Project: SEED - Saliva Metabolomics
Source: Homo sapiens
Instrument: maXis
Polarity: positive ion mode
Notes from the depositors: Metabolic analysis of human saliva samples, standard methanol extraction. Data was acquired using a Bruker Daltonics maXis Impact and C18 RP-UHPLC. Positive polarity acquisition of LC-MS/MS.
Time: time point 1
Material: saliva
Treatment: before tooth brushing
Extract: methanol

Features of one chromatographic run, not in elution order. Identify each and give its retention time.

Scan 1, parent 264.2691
82.0658:109[C5H8N+] 94.0657:69[C6H8N+] 96.0812:70[C6H10N+] 148.0866:37 189.0888:49 262.1779:57 264.2676:999[precursor]
Scan 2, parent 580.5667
107.0857:53[C8H11+] 224.2380:66[C15H30N+] 236.2382:295[C16H30N+] 238.2516:61 250.2539:902[C17H32N+] 251.2591:137 252.2673:111 264.2690:999[C18H34N+] 265.2746:292 268.2651:125[C17H34NO+] 269.2778:47 278.2849:341[C19H36N+] 279.2854:124 282.2785:199[C18H36NO+] 292.3012:98[C20H38N+] 296.2935:63 298.3134:49 314.3065:42[C19H40NO2+] 532.5443:47[C36H70NO+ (CH4O2 lost)] 562.5552:76[C37H72NO2+ (H2O lost)] 563.5531:44 578.6631:119
Scan 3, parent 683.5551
106.0497:290[C3H8NO3+] 145.0614:677[C5H9N2O3+] 163.0717:167[C5H11N2O4+] 233.2263:243[C17H29+] 234.2328:70 251.2371:539[C17H31O+] 252.2410:118 280.2639:742[C18H34NO+] 281.2677:189 298.2738:153[C18H36NO2+] 308.2587:999[C19H34NO2+] 309.2608:247 317.2093:330[C15H29N2O5+] 326.2694:346[C19H36NO3+] 358.2965:96[C20H40NO4+] 395.2906:566[C22H39N2O4+] 396.2946:126 413.3015:418[C22H41N2O5+] 414.3038:130 521.4574:73[C33H61O4+] 543.4376:73[C30H59N2O6+] 665.5439:105
Scan 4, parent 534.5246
107.0839:30 236.2378:46[C16H30N+] 238.2561:31 250.2534:371[C17H32N+] 251.2592:49 252.2697:117[C17H34N+] 254.2528:42 264.2697:999[C18H34N+] 265.2717:183 266.2756:33 268.2655:52[C17H34NO+] 278.2863:112[C19H36N+] 279.2882:55 280.2623:31 282.2784:299[C18H36NO+] 283.2854:69 300.2885:48 475.3042:35 531.3596:35 531.3939:30 531.4952:32 534.5267:34[precursor]
Scan 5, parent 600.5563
252.2712:98 254.2495:57[C16H32NO+] 264.2701:575[C18H34N+] 265.2538:304[C18H33O+] 270.2791:99[C17H36NO+] 282.2806:999[C18H36NO+] 283.2810:240 291.1944:60 300.2895:437[C18H38NO2+] 301.2929:167 319.3076:67 535.4330:88 539.4319:108 540.4410:77 546.5206:97 557.4998:68 564.5352:197[C36H70NO3+ (2 H2O lost)] 582.5439:831[C36H72NO4+ (H2O lost)] 583.5469:244 586.5564:56 597.4839:137 598.5056:153
Scan 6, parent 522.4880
109.1017:22 238.2525:241[C16H32N+] 239.2551:78 250.2535:999[C17H32N+] 251.2568:226 252.2663:130 253.2730:20 264.2686:325[C18H34N+] 265.2719:87 268.2637:139[C17H34NO+] 269.2672:26 272.2619:25 282.2805:39 327.2523:26 355.2832:55 475.4050:51 492.4745:25 504.4773:24
Scan 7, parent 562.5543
123.0409:68 151.0733:78 236.2372:94[C16H30N+] 250.2516:221 251.2600:69 264.2688:371[C18H34N+] 278.2835:71[C19H36N+] 282.2803:430[C18H36NO+] 299.3072:88 310.3085:270 559.3885:111 559.4510:97 559.5164:999 559.5995:126 560.1305:76 560.5187:653
Scan 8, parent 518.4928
250.2533:109[C17H32N+] 251.2576:23 256.2635:26 262.2533:999[C18H32N+] 263.2564:200 264.2665:44 280.2643:143[C18H34NO+] 281.2662:28
Scan 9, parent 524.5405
256.2639:279[C16H34NO+] 257.2669:51 268.3009:999[C18H38N+] 269.3037:241 270.3102:25 286.3093:55 506.5295:190[C34H68NO+ (H2O lost)] 507.5336:78 522.6000:185 524.5403:29[precursor]
Scan 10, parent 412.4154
62.0610:129 67.0556:44 69.0696:39[C5H9+] 71.0857:60[C5H11+] 81.0715:92 85.1027:157 95.0858:77[C7H11+] 97.1021:81[C7H13+] 109.1019:178[C8H13+] 110.1076:49 121.1027:44 123.0480:48 123.1167:164[C9H15+] 137.1319:59[C10H17+] 179.1027:51 394.4046:999[C26H52NO+ (H2O lost)] 395.3911:902[C26H51O2+ (NH3 lost)] 396.3932:245 397.3939:46 412.4132:356[precursor]
Scan 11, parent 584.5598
95.0858:41 236.2355:78 252.2694:329[C17H34N+] 253.2739:49 264.2686:999[C18H34N+] 265.2723:208 282.2793:315[C18H36NO+] 283.2815:80 284.2954:63[C18H38NO+] 292.2995:48 300.2897:152[C18H38NO2+] 301.2933:47 318.3006:52 534.5250:27 546.5214:71 548.5401:49[C36H70NO2+ (2 H2O lost)] 564.5350:42 566.5494:260[C36H72NO3+ (H2O lost)] 567.5568:117 568.5594:28 581.5129:26 584.5618:45[precursor]
Scan 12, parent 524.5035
236.2375:23 238.2536:108[C16H32N+] 239.2568:23 250.2536:999[C17H32N+] 251.2568:197 252.2667:47 264.2692:331[C18H34N+] 265.2725:71 268.2640:151[C17H34NO+] 269.2672:32 282.2798:51[C18H36NO+] 506.4938:27
Scan 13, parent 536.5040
95.0857:20 109.1014:21 250.2527:54[C17H32N+] 252.2689:216[C17H34N+] 253.2744:54 256.2636:31 262.2533:558[C18H32N+] 263.2579:105 264.2691:999[C18H34N+] 265.2723:224 266.2772:23 280.2637:112[C18H34NO+] 281.2673:26 282.2801:208[C18H36NO+] 283.2826:29 518.4937:50[C34H64NO2+ (H2O lost)] 534.4847:48

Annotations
1 (264.2691): Ion formula C18H34N+; adduct and structure open. May be an in-source fragment. It comes off at 10.72 min.
2 (580.5667): Cer 37:1;O2, C37H73NO3, [M+H]+; ceramide by its class-specific fragments. It comes off at 11.86 min.
3 (683.5551): Likely formula C39H74N2O7 ([M+H]+, ion C39H75N2O7+). It comes off at 10.64 min.
Chance of each structure for C39H74N2O7 [M+H]+: CC(C)CCCCCCCCCCCCCC(=O)OC(CCCCCCCCCCCC(C)C)CC(=O)NCC(=O)NC(CO)C(=O)O: 43% | CCCCCCCCCCCCCCCCC(=O)OC(CCCCCCCC)CCCCCCCC(=O)NCC(=O)NC(CO)C(=O)O: 21% | not listed: 36%
4 (534.5246): Cer 35:1;O2, C35H69NO3, [M+H-H2O]+; ceramide by its class-specific fragments. It comes off at 11.05 min.
5 (600.5563): Likely formula C36H73NO5 ([M+H]+, ion C36H74NO5+). It comes off at 10.58 min.
6 (522.4880): Cer 33:2;O2, C33H63NO3, [M+H]+; ceramide by its class-specific fragments. It comes off at 10.07 min.
7 (562.5543): [M+H-H2O]+ of Cer 37:1;O2, C37H73NO3 (rule-based lipid annotation). Sum composition; the individual chains are not resolved. It comes off at 11.87 min.
8 (518.4928): Ion formula C34H64NO2+; adduct and structure open. Confidence 1.00. It comes off at 10.20 min.
9 (524.5405): Likely formula C34H69NO2 ([M+H]+, ion C34H70NO2+). Confidence 0.99. It comes off at 11.52 min.
Chance of each structure for C34H69NO2 [M+H]+: N-[(2S,3R)-3-hydroxyoctadecan-2-yl]hexadecanamide, CCCCCCCCCCCCCCCC(=O)NC(C)C(O)CCCCCCCCCCCCCCC: 30% | not listed: 70%
10 (412.4154): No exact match. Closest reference: Arachidoyl Ethanolamide, CCCCCCCCCCCCCCCCCCCC(=O)NCCO ([M+H]+ 356.3523), shifted by +56.0626 (+C4H8). Formula C26H53NO2, [M+H]+. Suggests C4H8 more (longer chain). The scaffold is a hypothesis. It comes off at 10.07 min.
11 (584.5598): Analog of Cer 36:1;O2; mass difference +18.0106, +H2O. That gives C36H74NO4+. The link is tentative. It comes off at 10.96 min.
12 (524.5035): Lipid: Cer 33:1;O2 (C33H65NO3, [M+H]+). Only the total of carbons and double bonds is known. It comes off at 10.42 min.
13 (536.5040): Cer 34:2;O2, C34H65NO3, [M+H]+; ceramide by its class-specific fragments. Sum composition; the individual chains are not resolved. It comes off at 10.37 min.
